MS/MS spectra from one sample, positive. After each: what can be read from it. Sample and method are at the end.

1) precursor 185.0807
{"peakList": [[88.022, 12.6], [110.038, 5.5], [125.060, 39.1, "C7H9O2+"], [153.055, 100.0, "C8H9O3+"], [154.062, 27.7, "C8H10O3+•"], [155.036, 6.8], [157.051, 5.1], [169.052, 4.5], [170.057, 40.3, "C8H10O4+•"], [185.081, 42.0, "C9H13O4+ (precursor)"]]}
ID: Likely formula C9H12O4 ([M+H]+, ion C9H13O4+). Class: Phenols. Observed at 0.1 min.

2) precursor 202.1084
{"peakList": [[95.061, 2.5], [114.056, 7.8], [120.057, 3.7], [152.124, 2.0], [161.082, 100.0, "C8H9N4+"], [162.086, 16.6], [169.050, 2.4], [179.093, 39.0], [180.097, 2.8], [202.112, 8.7, "C10H12N5+ (precursor)"]]}
ID: Ion formula C10H12N5+; adduct and structure open. Observed at 0.2 min.

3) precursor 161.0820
{"peakList": [[79.030, 10.9, "C4H3N2+"], [92.050, 8.1, "C6H6N+"], [93.045, 49.0, "C5H5N2+"], [95.061, 15.7, "C5H7N2+"], [96.045, 20.0], [119.060, 17.4, "C7H7N2+"], [120.056, 77.4, "C6H6N3+"], [121.064, 20.1, "C6H7N3+•"], [134.071, 16.3, "C7H8N3+"], [161.082, 100.0, "C8H9N4+ (precursor)"]]}
ID: Ion formula C8H9N4+; adduct and structure open. Observed at 0.2 min.

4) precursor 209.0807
{"peakList": [[99.045, 17.3, "C5H7O2+"], [105.034, 41.8, "C7H5O+"], [121.066, 21.4], [123.082, 23.0, "C8H11O+"], [149.060, 100.0, "C9H9O2+"], [151.113, 20.4], [177.057, 49.4], [191.073, 24.6], [203.941, 23.7], [209.083, 36.3, "C11H13O4+ (precursor)"]]}
ID: Ion formula C11H13O4+; adduct and structure open. Observed at 0.7 min.
Ranked candidates: 0.30 Genipin, COC(=O)C1=COC(O)C2C(CO)=CCC12 as [M+H-H2O]+; 0.09 COC(=O)C1=COC2OCC3=CCC1C32 as [M+H]+; 0.61 not listed

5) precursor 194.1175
{"peakList": [[89.060, 4.1], [107.049, 3.9, "C7H7O+"], [113.965, 3.1], [131.976, 1.8], [135.044, 46.5, "C8H7O2+"], [136.047, 4.3], [142.980, 2.8], [170.973, 4.7], [172.980, 2.4], [194.117, 100.0, "C11H16NO2+ (precursor)"]]}
ID: Ion formula C11H16NO2+; adduct and structure open. Observed at 0.7 min.

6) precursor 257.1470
{"peakList": [[84.961, 2.2], [140.068, 100.0, "C5H11NNaO2+"], [141.073, 3.6], [152.152, 2.2], [215.904, 2.2], [217.962, 7.5], [228.917, 2.2], [234.955, 11.7], [257.151, 11.0, "C10H22N2NaO4+ (precursor)"]]}
ID: Ion formula C10H22N2NaO4+; adduct and structure open. Class: Carboxylic acids and derivatives. Observed at 0.9 min.

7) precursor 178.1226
{"peakList": [[88.023, 3.3], [91.055, 12.2, "C7H7+"], [98.985, 3.2], [119.049, 44.0, "C8H7O+"], [120.054, 4.0], [147.044, 7.2], [155.977, 4.1], [161.059, 4.5], [174.985, 14.7], [178.122, 100.0, "C11H16NO+ (precursor)"]]}
ID: Ion formula C11H16NO+; adduct and structure open. Observed at 1.3 min.

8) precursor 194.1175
{"peakList": [[89.060, 3.3], [107.050, 3.5, "C7H7O+"], [113.964, 1.7], [135.044, 45.8, "C8H7O2+"], [136.047, 4.6], [142.978, 1.5], [149.961, 1.5], [170.973, 3.0], [172.977, 1.7], [194.117, 100.0, "C11H16NO2+ (precursor)"]]}
ID: Ion formula C11H16NO2+; adduct and structure open. Observed at 1.4 min.

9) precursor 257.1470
{"peakList": [[89.092, 2.0], [117.129, 2.1], [140.068, 100.0, "C5H11NNaO2+"], [141.073, 4.5], [194.946, 2.5], [199.210, 2.4], [200.920, 3.3], [215.963, 2.6], [217.962, 4.4], [234.955, 10.6]]}
ID: Ion formula C10H22N2NaO4+; adduct and structure open. Class: Carboxylic acids and derivatives. Observed at 1.4 min.

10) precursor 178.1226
{"peakList": [[88.023, 2.5], [91.055, 12.0, "C7H7+"], [119.049, 44.1, "C8H7O+"], [120.053, 5.4], [147.044, 6.5], [155.977, 2.9], [161.062, 2.0], [172.955, 2.3], [174.985, 9.4], [178.122, 100.0, "C11H16NO+ (precursor)"]]}
ID: Ion formula C11H16NO+; adduct and structure open. Observed at 1.6 min.

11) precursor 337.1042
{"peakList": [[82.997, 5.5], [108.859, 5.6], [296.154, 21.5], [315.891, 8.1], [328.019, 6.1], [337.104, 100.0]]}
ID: No annotation. Observed at 1.6 min.

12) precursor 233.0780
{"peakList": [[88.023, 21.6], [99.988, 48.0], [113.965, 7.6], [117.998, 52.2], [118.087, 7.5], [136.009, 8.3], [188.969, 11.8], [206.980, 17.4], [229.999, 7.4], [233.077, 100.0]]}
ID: No confident match or formula. Observed at 3.0 min.

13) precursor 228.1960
{"peakList": [[81.071, 35.2, "C6H9+"], [83.086, 36.3, "C6H11+"], [95.086, 100.0, "C7H11+"], [97.102, 28.7, "C7H13+"], [109.101, 63.7, "C8H13+"], [119.087, 19.8], [175.148, 69.4, "C13H19+"], [193.159, 27.9, "C13H21O+"], [212.069, 18.4], [228.197, 20.1, "C13H26NO2+ (precursor)"]]}
ID: Ion formula C13H26NO2+; adduct and structure open. Class: Fatty Acyls. Observed at 4.1 min.

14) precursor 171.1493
{"peakList": [[83.086, 18.3, "C6H11+"], [88.953, 7.1], [89.071, 75.6, "C3H9N2O+"], [100.112, 12.1, "C6H14N+"], [122.020, 7.8], [130.061, 8.8], [130.968, 6.4], [148.977, 24.2], [150.014, 13.1], [171.149, 100.0, "C9H19N2O+ (precursor)"]]}
ID: Likely formula C9H18N2O ([M+H]+, ion C9H19N2O+). Observed at 4.4 min.
Ranked candidates for C9H18N2O [M+H]+: 0.13 1-Cyclohexyl-3-ethylurea, CCNC(=O)NC1CCCCC1; 0.87 not listed

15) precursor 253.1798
{"peakList": [[95.087, 3.5], [97.030, 7.8], [109.102, 5.5, "C8H13+"], [123.045, 5.8, "C7H7O2+"], [141.055, 46.1, "C7H9O3+"], [179.107, 16.9, "C11H15O2+"], [195.141, 8.9], [197.117, 100.0, "C11H17O3+"], [198.121, 15.5], [253.180, 21.1, "C15H25O3+ (precursor)"]]}
ID: Likely formula C15H24O3 ([M+H]+, ion C15H25O3+). Observed at 5.0 min.

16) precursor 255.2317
{"peakList": [[81.070, 76.8, "C6H9+"], [83.086, 100.0, "C6H11+"], [95.086, 71.8, "C7H11+"], [97.102, 84.2, "C7H13+"], [107.086, 48.9, "C8H11+"], [121.101, 62.3, "C9H13+"], [135.117, 73.4, "C10H15+"], [149.132, 59.9], [219.211, 92.4, "C16H27+"], [237.221, 50.1]]}
ID: Ion formula C16H31O2+; adduct and structure open. Class: Fatty Acyls. Observed at 5.2 min.

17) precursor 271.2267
{"peakList": [[81.070, 50.0, "C6H9+"], [83.086, 56.5, "C6H11+"], [95.086, 72.6, "C7H11+"], [97.102, 57.4, "C7H13+"], [99.081, 37.9, "C6H11O+"], [109.101, 45.6, "C8H13+"], [121.101, 31.3, "C9H13+"], [123.117, 32.5, "C9H15+"], [217.195, 38.9], [271.227, 100.0, "C16H31O3+ (precursor)"]]}
ID: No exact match. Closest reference: 12-Hydroxy lauric acid, O=C(O)CCCCCCCCCCCO ([M+H]+ 217.1798), shifted by +54.0470 (+C4H6). 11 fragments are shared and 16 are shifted. Ion C16H31O3+, neutral C16H30O3. Treat the relationship as a lead only. Observed at 5.3 min.

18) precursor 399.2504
{"peakList": [[83.086, 27.8, "C6H11+"], [98.985, 14.3, "H4O4P+"], [101.096, 31.6, "C6H13O+ from *CCOCCCC"], [143.010, 17.3, "C2H8O5P+"], [199.073, 100.0, "C6H16O5P+"], [200.079, 7.1], [299.161, 42.1], [300.165, 8.2], [311.295, 12.6], [399.251, 9.5, "C18H40O7P+ (precursor)"]]}
ID: C18H39O7P, seen as [M+H]+; assigned to Tri(butoxyethyl)phosphate, CCCCOCCOP(=O)(OCCOCCCC)OCCOCCCC. Class: Organic phosphoric acids and derivatives. Observed at 5.3 min.
Ranked candidates for C18H39O7P [M+H]+: 0.92 Tri(butoxyethyl)phosphate, CCCCOCCOP(=O)(OCCOCCCC)OCCOCCCC; 0.08 not listed

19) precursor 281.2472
{"peakList": [[81.070, 59.0, "C6H9+"], [83.086, 86.5, "C6H11+"], [95.086, 62.2, "C7H11+"], [97.102, 100.0, "C7H13+"], [109.101, 43.7, "C8H13+"], [111.117, 47.8, "C8H15+"], [133.103, 35.4], [135.117, 32.1, "C10H15+"], [245.226, 64.6], [263.236, 50.2]]}
ID: Ion formula C18H33O2+; adduct and structure open. Class: Fatty Acyls. Observed at 5.3 min.

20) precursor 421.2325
{"peakList": [[80.949, 0.9], [141.090, 1.0], [146.982, 32.2, "C2H5NaO4P+"], [203.047, 6.2], [221.055, 11.0, "C6H15NaO5P+"], [321.109, 1.4, "C11H23NaO7P+"], [321.144, 29.7], [322.118, 1.1], [322.146, 5.4], [421.232, 100.0, "C18H39NaO7P+ (precursor)"]]}
ID: Likely formula C18H39O7P ([M+Na]+, ion C18H39NaO7P+). Class: Organic phosphoric acids and derivatives. Observed at 5.3 min.
Ranked candidates for C18H39O7P [M+Na]+: 0.17 Tri(butoxyethyl)phosphate, CCCCOCCOP(=O)(OCCOCCCC)OCCOCCCC; 0.83 not listed

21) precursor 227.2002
{"peakList": [[81.070, 56.6, "C6H9+"], [83.086, 100.0, "C6H11+"], [95.086, 77.6, "C7H11+"], [97.102, 95.5, "C7H13+"], [109.101, 59.4, "C8H13+"], [111.117, 51.1, "C8H15+"], [121.101, 46.7, "C9H13+"], [135.117, 59.2], [191.179, 81.7, "C14H23+"], [209.190, 59.8, "C14H25O+"]]}
ID: Likely formula C14H26O2 ([M+H]+, ion C14H27O2+). Observed at 5.5 min.
Ranked candidates: 0.25 delta-Tetradecalactone, CCCCCCCCCC1CCCC(=O)O1 as [M+H]+; 0.07 gamma-Tetradecalactone, CCCCCCCCCCC1CCC(=O)O1 as [M+H]+; 0.06 hydroxytetradecanoate, CCCCCCCCCCCC(O)CC(=O)O as [M+H-H2O]+; 0.62 not listed

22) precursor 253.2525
{"peakList": [[81.070, 83.4, "C6H9+"], [83.086, 71.3, "C6H11+"], [95.086, 100.0, "C7H11+"], [97.102, 61.2, "C7H13+"], [109.101, 74.1, "C8H13+"], [121.101, 35.3, "C9H13+"], [123.117, 45.3, "C9H15+"], [135.117, 38.6, "C10H15+"], [173.132, 47.9], [219.211, 36.3, "C16H27+"]]}
ID: Ion formula C17H33O+; adduct and structure open. Observed at 5.5 min.

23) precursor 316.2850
{"peakList": [[81.070, 34.0, "C6H9+"], [83.086, 30.9, "C6H11+"], [95.086, 35.5, "C7H11+"], [97.103, 33.6], [109.101, 26.0, "C8H13+"], [123.117, 21.9, "C9H15+"], [141.127, 29.0], [245.226, 23.4, "C18H29+"], [263.237, 27.5], [299.258, 100.0, "C18H35O3+"]]}
ID: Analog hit: Heptadecanoyl Ethanolamide | CCCCCCCCCCCCCCCCC(=O)NCCO | [M+H]+ | delta +1.9793 | +O -CH2. (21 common, 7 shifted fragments) Formula C18H37NO3, [M+H]+. The link is tentative. Observed at 5.5 min.

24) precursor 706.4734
{"peakList": [[85.102, 44.6, "C6H13+"], [87.045, 39.1, "C4H7O2+"], [89.060, 100.0, "C4H9O2+"], [121.065, 34.5, "C8H9O+"], [133.086, 66.0, "C6H13O3+"], [165.091, 25.2, "C10H13O2+"], [205.107, 35.1, "C9H17O5+"], [247.205, 60.4, "C17H27O+"], [291.231, 71.2], [706.474, 64.6, "C36H68NO12+ (precursor)"]]}
ID: Likely formula C36H64O12 ([M+NH4]+, ion C36H68NO12+). Observed at 5.6 min.
Ranked candidates for C36H64O12 [M+NH4]+: 0.25 CCCCCCCCCc1ccc(OCCOCCOCCOCCOCCOCCOCCOCCOCCOCCC(=O)O)cc1; 0.04 CCCCCCCCCc1ccc(OCCOCCOCCOCCOCCOCCOCCOCCOCCOCC(=O)OC)cc1; 0.71 not listed

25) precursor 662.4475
{"peakList": [[85.102, 41.9, "C6H13+"], [87.045, 25.6, "C4H7O2+"], [89.060, 100.0, "C4H9O2+"], [121.065, 47.3, "C8H9O+"], [133.086, 73.3, "C6H13O3+"], [165.091, 27.4, "C10H13O2+"], [205.110, 35.2, "C12H15NO2+•"], [247.206, 56.9, "C17H27O+"], [291.231, 63.8], [662.448, 82.6, "C34H64NO11+ (precursor)"]]}
ID: Ion formula C34H64NO11+; adduct and structure open. Observed at 5.6 min.

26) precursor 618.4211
{"peakList": [[85.102, 38.8, "C6H13+"], [89.060, 100.0, "C4H9O2+"], [121.065, 46.4, "C8H9O+"], [133.086, 72.1, "C6H13O3+"], [165.091, 44.2, "C10H13O2+"], [177.112, 21.6, "C8H17O4+"], [247.206, 50.8, "C17H27O+"], [291.232, 68.4], [447.258, 21.0], [618.422, 73.5, "C32H60NO10+ (precursor)"]]}
ID: Likely formula C32H56O10 ([M+NH4]+, ion C32H60NO10+). Observed at 5.6 min.
Ranked candidates for C32H56O10 [M+NH4]+: 0.30 CCCCCCCCCc1ccc(OCCOCCOCCOCCOCCOCCOCCOCCC(=O)O)cc1; 0.03 CCCCCCCCCc1ccc(OCCOCCOCCOCCOCCOCCOCCOCC(=O)OC)cc1; 0.67 not listed

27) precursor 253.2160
{"peakList": [[81.070, 41.9, "C6H9+"], [83.086, 60.1, "C6H11+"], [85.029, 65.5, "C4H5O2+"], [85.102, 22.6, "C6H13+"], [95.086, 71.1, "C7H11+"], [97.102, 50.4, "C7H13+"], [109.101, 52.2, "C8H13+"], [111.117, 22.2, "C8H15+"], [123.117, 30.2, "C9H15+"], [253.216, 100.0, "C16H29O2+ (precursor)"]]}
ID: Ion formula C16H29O2+; adduct and structure open. Observed at 5.6 min.

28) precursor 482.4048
{"peakList": [[85.077, 22.5], [85.102, 20.9, "C6H13+"], [89.060, 100.0], [133.086, 65.4], [177.112, 19.1], [239.152, 4.0], [271.266, 4.4], [283.176, 25.6, "C12H27O7+"], [465.379, 17.9, "C25H53O7+"], [466.392, 3.9]]}
ID: Likely formula C25H52O7 ([M+NH4]+, ion C25H56NO7+). Class: Organooxygen compounds. Observed at 5.7 min.
Ranked candidates for C25H52O7 [M+NH4]+: 0.30 CCCCCCCCCCCCCOCCOCCOCCOCCOCCOCCO; 0.09 CC(C)CCCCCCCCCCOCCOCCOCCOCCOCCOCCO; 0.61 not listed

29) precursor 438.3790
{"peakList": [[85.078, 8.0], [85.103, 14.2], [87.093, 13.7], [89.060, 100.0], [110.073, 6.8], [133.086, 54.9], [177.114, 8.0], [239.153, 36.5], [421.353, 27.2, "C23H49O6+"], [422.364, 8.7]]}
ID: Likely formula C23H48O6 ([M+NH4]+, ion C23H52NO6+). Class: Organooxygen compounds. Observed at 5.7 min.
Ranked candidates for C23H48O6 [M+NH4]+: 0.30 2-[2-[2-[2-(2-tridecoxyethoxy)ethoxy]ethoxy]ethoxy]ethanol, CCCCCCCCCCCCCOCCOCCOCCOCCOCCO; 0.70 not listed

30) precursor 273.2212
{"peakList": [[95.086, 1.6, "C7H11+"], [109.103, 1.4], [133.065, 1.6, "C9H9O+"], [163.112, 1.7, "C11H15O+"], [177.166, 1.6], [203.143, 11.8, "C14H19O+"], [204.146, 2.0], [217.158, 2.0, "C15H21O+"], [255.211, 1.3, "C19H27+"], [273.221, 100.0, "C19H29O+ (precursor)"]]}
ID: Likely formula C19H28O ([M+H]+, ion C19H29O+). Observed at 5.7 min.

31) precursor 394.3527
{"peakList": [[85.102, 24.2, "C6H13+"], [89.060, 100.0], [133.086, 42.3], [195.123, 53.9, "C8H19O5+"], [349.235, 82.0], [353.183, 19.1], [355.196, 18.9], [371.194, 22.0], [377.328, 32.8, "C21H45O5+"], [394.350, 19.5, "C21H48NO5+ (precursor)"]]}
ID: Likely formula C21H44O5 ([M+NH4]+, ion C21H48NO5+). Class: Organooxygen compounds. Observed at 5.7 min.
Ranked candidates for C21H44O5 [M+NH4]+: 0.21 2-[2-[2-(2-tridecoxyethoxy)ethoxy]ethoxy]ethanol, CCCCCCCCCCCCCOCCOCCOCCOCCO; 0.79 not listed

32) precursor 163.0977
{"peakList": [[81.045, 32.0, "C4H5N2+"], [82.054, 20.9], [83.061, 20.0, "C4H7N2+"], [95.061, 15.6, "C5H7N2+"], [113.964, 30.7], [122.071, 83.6, "C6H8N3+"], [123.080, 30.8, "C6H9N3+•"], [124.087, 19.9, "C6H10N3+"], [136.087, 28.2, "C7H10N3+"], [163.098, 100.0, "C8H11N4+ (precursor)"]]}
ID: Ion formula C8H11N4+; adduct and structure open. Observed at 5.7 min.

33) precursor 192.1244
{"peakList": [[109.076, 32.7, "C6H9N2+"], [110.072, 65.2, "C5H8N3+"], [111.092, 23.5, "C6H11N2+"], [112.087, 27.2, "C5H10N3+"], [136.087, 24.0, "C7H10N3+"], [149.082, 28.5, "C7H9N4+"], [150.105, 33.3], [151.098, 63.5, "C7H11N4+"], [175.098, 23.2, "C9H11N4+"], [192.124, 100.0, "C9H14N5+ (precursor)"]]}
ID: Ion formula C9H14N5+; adduct and structure open. Observed at 5.7 min.

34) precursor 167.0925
{"peakList": [[83.061, 4.5, "C4H7N2+"], [109.076, 10.2, "C6H9N2+"], [111.092, 8.6, "C6H11N2+"], [124.087, 17.4, "C6H10N3+"], [125.082, 100.0, "C5H9N4+"], [126.086, 6.4], [126.102, 4.4], [150.066, 5.5, "C7H8N3O+"], [150.102, 8.2], [167.092, 15.3, "C7H11N4O+ (precursor)"]]}
ID: Ion formula C7H11N4O+; adduct and structure open. Class: Organonitrogen compounds. Observed at 5.7 min.

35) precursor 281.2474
{"peakList": [[81.071, 61.4, "C6H9+"], [83.086, 85.3, "C6H11+"], [85.029, 57.7, "C4H5O2+"], [95.086, 80.9, "C7H11+"], [97.102, 87.8, "C7H13+"], [109.101, 51.6, "C8H13+"], [135.117, 39.8, "C10H15+"], [231.899, 46.3], [247.242, 47.5], [281.247, 100.0, "C18H33O2+ (precursor)"]]}
ID: Ion formula C18H33O2+; adduct and structure open. Observed at 5.8 min.

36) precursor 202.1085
{"peakList": [[120.056, 18.0, "C6H6N3+"], [122.072, 9.3, "C6H8N3+"], [134.071, 10.2, "C7H8N3+"], [135.067, 12.1, "C6H7N4+"], [136.087, 10.5, "C7H10N3+"], [161.082, 100.0, "C8H9N4+"], [162.090, 14.3, "C8H10N4+•"], [163.100, 10.0], [179.093, 15.0], [202.109, 39.4, "C10H12N5+ (precursor)"]]}
ID: Ion formula C10H12N5+; adduct and structure open. Observed at 5.8 min.

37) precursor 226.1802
{"peakList": [[81.070, 74.2, "C6H9+"], [83.086, 34.1, "C6H11+"], [95.086, 100.0, "C7H11+"], [107.086, 43.8, "C8H11+"], [109.101, 41.8, "C8H13+"], [131.086, 28.7, "C10H11+"], [161.969, 31.0], [173.132, 57.3, "C13H17+"], [175.148, 38.3], [226.180, 39.6, "C13H24NO2+ (precursor)"]]}
ID: Ion formula C13H24NO2+; adduct and structure open. Observed at 5.8 min.

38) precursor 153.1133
{"peakList": [[85.077, 12.2, "C4H9N2+"], [95.061, 19.6, "C5H7N2+"], [97.076, 7.7, "C5H9N2+"], [109.076, 11.5, "C6H9N2+"], [110.072, 29.2, "C5H8N3+"], [111.080, 35.1], [111.092, 40.4, "C6H11N2+"], [112.087, 100.0, "C5H10N3+"], [136.087, 26.8, "C7H10N3+"], [153.113, 61.3, "C7H13N4+ (precursor)"]]}
ID: Ion formula C7H13N4+; adduct and structure open. Observed at 5.8 min.

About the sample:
Mass spectrometer: Orbitrap (Q-Exactive)
Study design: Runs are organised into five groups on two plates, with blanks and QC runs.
Run type: blank
